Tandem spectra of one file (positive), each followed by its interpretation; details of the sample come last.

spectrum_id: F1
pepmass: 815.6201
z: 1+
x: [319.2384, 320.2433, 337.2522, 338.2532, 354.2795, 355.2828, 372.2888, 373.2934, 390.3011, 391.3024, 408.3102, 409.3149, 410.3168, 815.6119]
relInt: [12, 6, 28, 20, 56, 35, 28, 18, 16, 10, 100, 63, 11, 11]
label: ["C19H31N2O2+", "C16H34NO5+", null, "C16H36NO6+", "C24H36NO+", "C21H39O4+", "C24H38NO2+", null, "C24H40NO3+", null, "C24H42NO4+", null, null, "precursor"]
The ion is C48H83N2O8+. Estimated probability 0.92. Observed at 866 s.

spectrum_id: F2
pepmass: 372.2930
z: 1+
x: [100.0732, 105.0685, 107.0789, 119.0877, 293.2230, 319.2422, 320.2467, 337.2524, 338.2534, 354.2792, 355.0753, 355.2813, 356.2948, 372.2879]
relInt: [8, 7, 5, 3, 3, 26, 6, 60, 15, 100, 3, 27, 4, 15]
label: [null, "C8H9+", null, null, null, "C24H31+", null, "C24H33O+", null, "C24H36NO+", null, null, null, "precursor"]
The ion is C24H38NO2+. Class: Steroids and steroid derivatives. Estimated probability 0.97. Observed at 866 s.
Possible structures (probability): CC(CCC(N)=O)C1CCC2C3C(O)CC4CC(O)CCC4(C)C3CC(O)C12C as [M+H-2H2O]+ 0.15; CC(CCC(N)=O)C1CCC2=C3CCC4CC(O)CCC4(C)C3CC(O)C21C as [M+H-H2O]+ 0.15; CC(CCC(N)=O)C1CCC2C3C(=O)CC4CC(O)CCC4(C)C3CCC12C as [M+H-H2O]+ 0.07; other 0.63

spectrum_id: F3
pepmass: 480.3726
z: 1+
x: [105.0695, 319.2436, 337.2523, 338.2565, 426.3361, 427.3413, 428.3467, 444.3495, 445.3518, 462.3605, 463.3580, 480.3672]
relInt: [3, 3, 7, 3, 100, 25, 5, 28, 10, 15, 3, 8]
label: [null, null, null, null, "C28H44NO2+", null, null, "C28H46NO3+", null, "C28H48NO4+", null, "precursor"]
The ion is C28H50NO5+. Class: Steroids and steroid derivatives. Estimated probability 0.98. Observed at 871 s.

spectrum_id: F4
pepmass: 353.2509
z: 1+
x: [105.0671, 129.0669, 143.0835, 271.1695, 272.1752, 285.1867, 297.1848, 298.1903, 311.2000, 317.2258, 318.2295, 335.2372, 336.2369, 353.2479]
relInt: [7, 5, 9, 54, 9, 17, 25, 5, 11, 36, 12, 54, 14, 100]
label: [null, null, null, "C18H23O2+", null, "C19H25O2+", "C20H25O2+", null, "C21H27O2+", "C24H29+", null, "C24H31O+", null, "precursor"]
The ion is C24H33O2+. Possibly formed in the source. Estimated probability 0.97. Observed at 902 s.

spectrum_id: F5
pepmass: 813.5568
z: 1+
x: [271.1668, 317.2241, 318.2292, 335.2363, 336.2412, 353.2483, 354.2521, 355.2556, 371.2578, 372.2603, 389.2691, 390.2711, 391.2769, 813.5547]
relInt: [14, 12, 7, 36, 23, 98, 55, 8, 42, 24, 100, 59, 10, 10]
label: ["C18H23O2+", "C24H29+", null, "C24H31O+", null, "C24H33O2+", null, null, "C24H35O3+", null, "C24H37O4+", null, null, "precursor"]
The ion is C48H77O10+. Class: Steroids and steroid derivatives. Estimated probability 1.00. Observed at 903 s.

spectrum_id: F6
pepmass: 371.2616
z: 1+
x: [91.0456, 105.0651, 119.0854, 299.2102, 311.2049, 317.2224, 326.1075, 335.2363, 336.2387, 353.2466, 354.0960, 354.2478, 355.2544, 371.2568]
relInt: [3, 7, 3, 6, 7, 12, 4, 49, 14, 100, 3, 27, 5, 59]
label: [null, null, null, null, null, null, null, "C24H31O+", null, "C24H33O2+", null, null, null, "precursor"]
The ion is C24H35O3+. Class: Steroids and steroid derivatives. Possibly formed in the source. Estimated probability 0.99. Observed at 905 s.

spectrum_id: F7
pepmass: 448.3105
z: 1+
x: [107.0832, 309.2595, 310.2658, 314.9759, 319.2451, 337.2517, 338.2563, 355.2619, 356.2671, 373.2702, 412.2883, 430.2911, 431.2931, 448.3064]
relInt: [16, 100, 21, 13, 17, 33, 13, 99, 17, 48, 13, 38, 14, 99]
label: [null, "C23H33+", null, null, null, "C24H33O+", null, "C24H35O2+", null, "C24H37O3+", "C26H38NO3+", "C26H40NO4+", null, "precursor"]
Likely formula C26H41NO5 ([M+H]+, ion C26H42NO5+). Class: Steroids and steroid derivatives. Estimated probability 0.91. Observed at 948 s.
Possible structures for C26H41NO5 [M+H]+ (probability): CC(CCC(=O)NCC(=O)O)C1CCC2C3CCC4CC(O)CCC4(C)C3CC(=O)C12C (in silico) 0.15; 7-oxo-glycolithocholate, CC(CCC(=O)NCC(=O)O)C1CCC2C3C(=O)CC4CC(O)CCC4(C)C3CCC12C 0.03; other 0.82

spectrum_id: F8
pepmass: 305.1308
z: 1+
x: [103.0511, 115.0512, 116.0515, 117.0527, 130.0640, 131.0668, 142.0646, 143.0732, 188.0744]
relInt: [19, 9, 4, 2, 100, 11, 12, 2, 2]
label: ["C3H7N2O2+", "C4H7N2O2+", null, null, "C9H8N+", null, "C10H8N+", null, null]
Likely formula C19H16N2O2 ([M+H]+, ion C19H17N2O2+). Class: Indoles and derivatives. Estimated probability 0.98. Observed at 968 s.
Possible structures for C19H16N2O2 [M+H]+ (probability): O=C(Cc1c[nH]c2ccccc12)OCc1c[nH]c2ccccc12 (in silico) 0.17; 2-(Indol-3-ylmethyl)indol-3-ylacetic acid, O=C(O)Cc1c(Cc2c[nH]c3ccccc23)[nH]c2ccccc12 0.11; other 0.72

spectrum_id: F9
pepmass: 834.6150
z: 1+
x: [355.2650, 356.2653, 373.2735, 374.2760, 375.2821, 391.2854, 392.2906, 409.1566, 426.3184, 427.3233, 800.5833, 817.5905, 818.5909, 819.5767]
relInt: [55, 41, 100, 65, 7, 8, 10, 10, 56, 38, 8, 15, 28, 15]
label: ["C24H35O2+", null, "C24H37O3+", null, null, "C24H39O4+", null, null, null, "C28H43O3+", null, "C48H81O10+", null, null]
The ion is C48H84NO10+. Class: Steroids and steroid derivatives. Estimated probability 0.97. Observed at 982 s.

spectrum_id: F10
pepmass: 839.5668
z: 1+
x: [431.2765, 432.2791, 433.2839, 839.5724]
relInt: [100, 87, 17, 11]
The ion is C48H80NaO10+. Estimated probability 0.99. Observed at 1000 s.

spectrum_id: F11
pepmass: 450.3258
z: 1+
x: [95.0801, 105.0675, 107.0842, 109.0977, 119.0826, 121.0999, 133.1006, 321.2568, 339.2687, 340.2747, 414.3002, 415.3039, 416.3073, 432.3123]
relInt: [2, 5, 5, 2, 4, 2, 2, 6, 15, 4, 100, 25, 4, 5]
label: [null, null, "C8H11+", null, null, null, null, "C24H33+", "C24H35O+", null, "C26H40NO3+", null, null, "C26H42NO4+"]
The ion is C26H44NO5+. Class: Steroids and steroid derivatives. Estimated probability 1.00. Observed at 1008 s.

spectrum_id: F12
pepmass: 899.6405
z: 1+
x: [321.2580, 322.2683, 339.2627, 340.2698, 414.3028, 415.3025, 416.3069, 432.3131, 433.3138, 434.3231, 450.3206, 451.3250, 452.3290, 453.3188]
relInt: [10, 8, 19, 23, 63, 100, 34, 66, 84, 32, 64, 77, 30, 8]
label: ["C24H33+", null, "C19H35N2O3+", null, "C26H40NO3+", null, null, "C26H42NO4+", null, null, null, null, null, null]
The ion is C52H87N2O10+. Class: Steroids and steroid derivatives. Estimated probability 1.00. Observed at 1010 s.

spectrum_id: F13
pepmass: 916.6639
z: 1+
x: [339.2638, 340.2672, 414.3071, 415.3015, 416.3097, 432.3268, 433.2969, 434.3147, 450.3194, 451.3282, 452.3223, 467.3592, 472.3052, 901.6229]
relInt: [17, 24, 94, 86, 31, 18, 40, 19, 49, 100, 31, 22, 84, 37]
label: ["C19H35N2O3+", "C23H34NO+", null, null, null, null, "C26H41O5+", null, null, null, "C22H46NO8+", null, null, null]
The ion is C52H90N3O10+. Another ion of the same compound would help confirm this. Estimated probability 0.93. Observed at 1013 s.

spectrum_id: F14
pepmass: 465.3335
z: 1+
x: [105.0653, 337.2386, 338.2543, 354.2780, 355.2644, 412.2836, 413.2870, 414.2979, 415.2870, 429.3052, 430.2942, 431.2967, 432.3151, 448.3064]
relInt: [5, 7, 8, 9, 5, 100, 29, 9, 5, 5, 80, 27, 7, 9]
label: ["C3H9N2O2+", "C20H33O4+", null, "C24H36NO+", "C24H35O2+", "C26H38NO3+", null, null, null, null, "C26H40NO4+", null, null, "C26H42NO5+"]
Likely formula C26H41NO5 ([M+NH4]+, ion C26H45N2O5+). Class: Steroids and steroid derivatives. Estimated probability 0.93. Observed at 1033 s.

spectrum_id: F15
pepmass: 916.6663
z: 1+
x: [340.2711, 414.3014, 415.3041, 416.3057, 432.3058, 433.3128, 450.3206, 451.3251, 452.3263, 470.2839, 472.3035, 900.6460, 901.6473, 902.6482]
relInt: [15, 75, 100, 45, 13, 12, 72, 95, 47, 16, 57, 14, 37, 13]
The ion is C52H90N3O10+. Another ion of the same compound would help confirm this. Estimated probability 0.93. Observed at 1041 s.

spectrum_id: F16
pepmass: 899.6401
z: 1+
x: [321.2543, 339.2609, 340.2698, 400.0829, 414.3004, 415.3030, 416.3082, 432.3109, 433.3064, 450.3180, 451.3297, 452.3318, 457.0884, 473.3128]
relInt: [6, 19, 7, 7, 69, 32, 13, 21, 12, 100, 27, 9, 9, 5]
label: [null, "C19H35N2O3+", null, null, "C26H40NO3+", null, null, "C26H42NO4+", null, null, null, null, null, null]
The ion is C52H87N2O10+. Class: Steroids and steroid derivatives. Estimated probability 1.00. Observed at 1046 s.
Possible structures for C26H43NO5 [2M+H]+ (probability): glycodeoxycholic acid, CC(CCC(=O)NCC(=O)O)C1CCC2C3CCC4CC(O)CCC4(C)C3CC(O)C12C 0.30; Glycoursodeoxycholic acid, CC(CCC(=O)NCC(=O)O)C1CCC2C3C(O)CC4CC(O)CCC4(C)C3CCC12C 0.09; Glycohyodeoxycholic acid, CC(CCC(=O)NCC(=O)O)C1CCC2C3CC(O)C4CC(O)CCC4(C)C3CCC12C 0.03; other 0.58

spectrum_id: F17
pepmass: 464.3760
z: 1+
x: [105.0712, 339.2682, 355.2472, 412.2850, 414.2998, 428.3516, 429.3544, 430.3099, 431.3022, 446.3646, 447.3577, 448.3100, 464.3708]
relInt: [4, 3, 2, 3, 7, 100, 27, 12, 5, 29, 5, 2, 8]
label: [null, null, null, null, null, "C28H46NO2+", null, null, null, "C28H48NO3+", null, null, "precursor"]
The ion is C28H50NO4+. Estimated probability 0.99. Observed at 1051 s.

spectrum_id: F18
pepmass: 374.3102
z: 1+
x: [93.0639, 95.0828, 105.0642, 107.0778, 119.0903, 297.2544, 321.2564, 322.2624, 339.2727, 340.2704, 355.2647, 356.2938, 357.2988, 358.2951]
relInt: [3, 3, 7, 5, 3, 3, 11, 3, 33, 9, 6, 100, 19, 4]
label: [null, null, null, null, null, null, "C24H33+", null, "C24H35O+", null, null, "C24H38NO+", null, null]
The ion is C24H40NO2+. Class: Steroids and steroid derivatives. Estimated probability 0.99. Observed at 1061 s.
Possible structures (probability): CC(CCC(N)=O)C1CCC2C3CC=C4CC(O)CCC4(C)C3CCC12C as [M+H]+ 0.30; CC(CCC(N)=O)C1CCC2C3CCC4CC(O)CCC4(C)C3CC(O)C12C as [M+H-H2O]+ 0.12; other 0.58

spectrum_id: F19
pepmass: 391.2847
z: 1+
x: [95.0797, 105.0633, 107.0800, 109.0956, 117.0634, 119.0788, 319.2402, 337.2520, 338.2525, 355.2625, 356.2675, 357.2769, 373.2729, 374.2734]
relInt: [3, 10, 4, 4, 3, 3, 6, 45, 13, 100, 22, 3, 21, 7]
label: [null, null, null, null, null, null, "C24H31+", "C24H33O+", null, "C24H35O2+", null, null, "C24H37O3+", null]
The ion is C24H39O4+. Class: Steroids and steroid derivatives. Estimated probability 1.00. Observed at 1096 s.

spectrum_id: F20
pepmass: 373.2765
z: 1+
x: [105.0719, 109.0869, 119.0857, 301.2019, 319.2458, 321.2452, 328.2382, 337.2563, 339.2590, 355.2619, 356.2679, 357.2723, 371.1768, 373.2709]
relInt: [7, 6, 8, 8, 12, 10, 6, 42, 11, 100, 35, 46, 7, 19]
label: ["C8H9+", null, "C9H11+", null, "C24H31+", "C20H33O3+", null, "C24H33O+", null, "C24H35O2+", null, null, null, "precursor"]
The ion is C24H37O3+. Estimated probability 0.97. Observed at 1096 s.

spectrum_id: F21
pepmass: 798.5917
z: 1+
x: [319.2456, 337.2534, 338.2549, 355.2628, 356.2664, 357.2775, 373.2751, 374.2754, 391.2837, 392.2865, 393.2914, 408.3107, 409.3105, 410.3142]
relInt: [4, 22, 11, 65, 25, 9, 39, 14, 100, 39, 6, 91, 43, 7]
label: [null, "C24H33O+", "C16H36NO6+", "C24H35O2+", null, "C24H37O2+", "C24H37O3+", null, "C24H39O4+", null, null, "C24H42NO4+", "C28H41O2+", null]
The ion is C48H80NO8+. Another ion of the same compound would help confirm this. Estimated probability 0.93. Observed at 1098 s.

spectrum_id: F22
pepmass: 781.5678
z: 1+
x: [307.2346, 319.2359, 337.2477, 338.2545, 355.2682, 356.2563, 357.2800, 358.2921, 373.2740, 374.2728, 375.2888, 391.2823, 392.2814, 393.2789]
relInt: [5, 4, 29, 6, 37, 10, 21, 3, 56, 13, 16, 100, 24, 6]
label: [null, null, null, null, null, null, "C24H37O2+", null, "C24H37O3+", null, "C24H39O3+", "C24H39O4+", null, "C27H37O2+"]
The ion is C48H77O8+. Class: Steroids and steroid derivatives. Estimated probability 1.00. Observed at 1100 s.

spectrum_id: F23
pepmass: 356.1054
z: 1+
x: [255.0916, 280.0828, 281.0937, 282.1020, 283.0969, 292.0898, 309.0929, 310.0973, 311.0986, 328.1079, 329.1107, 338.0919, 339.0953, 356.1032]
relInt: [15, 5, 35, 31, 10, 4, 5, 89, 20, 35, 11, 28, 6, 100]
label: ["C18H11N2+", null, null, "C19H12N3+", null, null, null, "C20H12N3O+", null, "C20H14N3O2+", null, "C21H12N3O2+", null, "precursor"]
Likely formula C21H13N3O3 ([M+H]+, ion C21H14N3O3+). Estimated probability 0.97. Observed at 1143 s.
Possible structures for C21H13N3O3 [M+H]+ (probability): O=C(O)c1cc2c([nH]c3ccccc32)c(=O)c(-c2c[nH]c3ccccc23)n1 0.33; Pityriacitrin B, O=C(O)c1cc2c([nH]c3ccccc32)c(C(=O)c2c[nH]c3ccccc23)n1 0.04; other 0.63

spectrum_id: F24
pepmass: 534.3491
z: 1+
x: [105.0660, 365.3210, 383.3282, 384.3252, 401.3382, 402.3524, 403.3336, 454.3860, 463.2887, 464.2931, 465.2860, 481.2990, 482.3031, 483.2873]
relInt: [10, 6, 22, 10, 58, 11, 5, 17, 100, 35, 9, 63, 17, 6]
label: [null, "C24H45S+", null, "C26H42NO+", null, null, null, "C27H52NO4+", "C27H43O4S+", null, "C23H45O7S+", "C27H45O5S+", null, null]
Likely formula C27H48O7S ([M+NH4]+, ion C27H52NO7S+). Class: Steroids and steroid derivatives. Estimated probability 0.96. Observed at 1153 s.

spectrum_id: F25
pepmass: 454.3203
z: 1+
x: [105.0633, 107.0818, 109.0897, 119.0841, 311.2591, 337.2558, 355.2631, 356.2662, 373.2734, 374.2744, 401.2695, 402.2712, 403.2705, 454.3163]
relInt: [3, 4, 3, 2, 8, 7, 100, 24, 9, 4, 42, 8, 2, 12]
label: [null, null, null, null, "C19H35O3+", null, "C24H35O2+", null, "C24H37O3+", null, "C25H37O4+", null, null, "precursor"]
Likely formula C25H40O6 ([M+NH4]+, ion C25H44NO6+). Class: Steroids and steroid derivatives. Estimated probability 0.98. Observed at 1171 s.
Possible structures for C25H40O6 [M+NH4]+ (probability): CC(CCC(=O)O)C1CCC2C3C(O)CC4CC(OC=O)CCC4(C)C3CC(O)C12C (in silico) 0.08; CC(CC(C(=O)O)C(=O)O)C1CCC2C3CCC4CC(O)CCC4(C)C3CC(O)C12C 0.06; other 0.86

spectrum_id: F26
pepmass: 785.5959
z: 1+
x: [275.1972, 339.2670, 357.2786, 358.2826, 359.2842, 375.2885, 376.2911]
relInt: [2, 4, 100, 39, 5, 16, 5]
label: [null, null, "C24H37O2+", null, null, "C24H39O3+", null]
The ion is C48H81O8+. Class: Steroids and steroid derivatives. Estimated probability 1.00. Observed at 1192 s.
Possible structures for C24H40O4 [2M+H]+ (probability): ChenoDeoxyCholic acid, CC(CCC(=O)O)C1CCC2C3C(O)CC4CC(O)CCC4(C)C3CCC12C 0.30; Hyodeoxycholic acid, CC(CCC(=O)O)C1CCC2C3CC(O)C4CC(O)CCC4(C)C3CCC12C 0.06; other 0.64

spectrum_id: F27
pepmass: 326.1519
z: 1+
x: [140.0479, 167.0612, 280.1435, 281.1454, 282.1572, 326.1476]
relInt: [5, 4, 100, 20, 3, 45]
label: ["C10H6N+", null, "C17H18N3O+", null, null, "precursor"]
Likely formula C18H19N3O3 ([M+H]+, ion C18H20N3O3+). Estimated probability 1.00. Observed at 1197 s.
Possible structures for C18H19N3O3 [M+H]+ (probability): CC(C)CC(NC(=O)c1cc2c(cn1)[nH]c1ccccc12)C(=O)O 0.09; CCC(C)C(NC(=O)c1cc2c(cn1)[nH]c1ccccc12)C(=O)O 0.05; other 0.86

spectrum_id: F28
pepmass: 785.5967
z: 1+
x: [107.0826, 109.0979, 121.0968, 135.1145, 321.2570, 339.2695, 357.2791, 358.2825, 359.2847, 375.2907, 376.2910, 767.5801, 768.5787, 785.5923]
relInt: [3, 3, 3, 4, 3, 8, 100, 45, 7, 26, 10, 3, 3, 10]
label: [null, null, null, null, null, "C24H35O+", "C24H37O2+", null, null, "C24H39O3+", null, null, null, "precursor"]
The ion is C48H81O8+. Class: Steroids and steroid derivatives. Estimated probability 1.00. Observed at 1221 s.
Possible structures for C24H40O4 [2M+H]+ (probability): ChenoDeoxyCholic acid, CC(CCC(=O)O)C1CCC2C3C(O)CC4CC(O)CCC4(C)C3CCC12C 0.30; Hyodeoxycholic acid, CC(CCC(=O)O)C1CCC2C3CC(O)C4CC(O)CCC4(C)C3CCC12C 0.06; other 0.64

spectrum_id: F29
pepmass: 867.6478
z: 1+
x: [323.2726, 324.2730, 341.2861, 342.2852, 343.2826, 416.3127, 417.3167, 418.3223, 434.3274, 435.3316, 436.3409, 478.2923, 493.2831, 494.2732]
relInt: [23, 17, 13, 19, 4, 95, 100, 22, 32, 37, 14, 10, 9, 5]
label: [null, null, "C24H37O+", null, "C20H39O4+", null, null, null, "C26H44NO4+", "C23H47O7+", "C26H46NO4+", "C30H40NO4+", "C27H41O8+", "C26H40NO8+"]
The ion is C52H87N2O8+. Class: Steroids and steroid derivatives. Estimated probability 0.98. Observed at 1243 s.

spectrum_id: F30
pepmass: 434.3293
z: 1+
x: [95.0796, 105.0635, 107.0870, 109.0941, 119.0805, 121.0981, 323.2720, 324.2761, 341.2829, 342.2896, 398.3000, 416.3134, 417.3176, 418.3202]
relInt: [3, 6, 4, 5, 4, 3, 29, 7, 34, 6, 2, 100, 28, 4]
label: [null, null, "C8H11+", null, null, null, "C24H35+", null, "C24H37O+", null, null, "C26H42NO3+", null, null]
Glycolithocholic acid, CC(CCC(=O)NCC(=O)O)C1CCC2C3CCC4CC(O)CCC4(C)C3CCC12C or a close isomer (C26H43NO4, [M+H]+). Class: Steroids and steroid derivatives. Estimated probability 0.93. Observed at 1243 s.
Possible structures for C26H43NO4 [M+H]+ (probability): Glycolithocholic acid, CC(CCC(=O)NCC(=O)O)C1CCC2C3CCC4CC(O)CCC4(C)C3CCC12C 0.44; other 0.56

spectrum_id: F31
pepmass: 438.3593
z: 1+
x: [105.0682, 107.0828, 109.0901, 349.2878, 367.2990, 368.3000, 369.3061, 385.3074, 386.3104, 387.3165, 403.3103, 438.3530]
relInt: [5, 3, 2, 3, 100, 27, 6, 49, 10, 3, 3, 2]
label: ["C8H9+", null, null, null, "C26H39O+", null, null, "C26H41O2+", null, null, null, null]
Likely formula C26H44O4 ([M+NH4]+, ion C26H48NO4+). Class: Steroids and steroid derivatives. Estimated probability 0.90. Observed at 1248 s.
Possible structures for C26H44O4 [M+NH4]+ (probability): CCC(=O)CCC(C)C1CCC2C3C(O)CC4CC(O)CCC4(C)C3CC(O)C12C 0.18; CC(CCCC(C)(C)O)C1CCC2C(=CC=C3CC(O)C(O)C(O)C3)CCCC21C 0.03; other 0.79

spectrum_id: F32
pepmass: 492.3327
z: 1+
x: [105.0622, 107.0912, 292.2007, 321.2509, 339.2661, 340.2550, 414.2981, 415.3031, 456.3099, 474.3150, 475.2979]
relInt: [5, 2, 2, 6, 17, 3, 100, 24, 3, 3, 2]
label: [null, null, null, null, "C24H35O+", null, null, null, null, null, null]
The ion is C28H46NO6+. Class: Steroids and steroid derivatives. Estimated probability 1.00. Observed at 1249 s.

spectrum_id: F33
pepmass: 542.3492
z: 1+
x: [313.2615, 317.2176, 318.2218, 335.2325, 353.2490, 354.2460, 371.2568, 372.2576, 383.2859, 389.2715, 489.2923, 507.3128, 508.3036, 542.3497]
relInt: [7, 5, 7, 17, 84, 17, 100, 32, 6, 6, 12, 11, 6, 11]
label: [null, null, "C23H28N+", null, "C24H33O2+", "C23H32NO2+", "C24H35O3+", null, null, "C24H37O4+", null, "C32H43O5+", "C31H42NO5+", "precursor"]
Likely formula C32H44O6 ([M+NH4]+, ion C32H48NO6+). Estimated probability 0.91. Observed at 1319 s.

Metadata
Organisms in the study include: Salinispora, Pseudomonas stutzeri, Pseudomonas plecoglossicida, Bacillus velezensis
Instrument: micrOTOF-Q II
Preparation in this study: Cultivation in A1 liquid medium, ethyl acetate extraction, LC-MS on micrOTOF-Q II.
Study design: Marine bacterial isolates were grown in A1 liquid medium and extracted with ethyl acetate for molecular networking. The runs cover different isolates plus a medium control.
Run details: medium: A1 liquid medium; material: culture extract; extract: ethyl acetate
Dataset: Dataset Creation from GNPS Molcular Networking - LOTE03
Keywords: Marine, Bacteria
Accession: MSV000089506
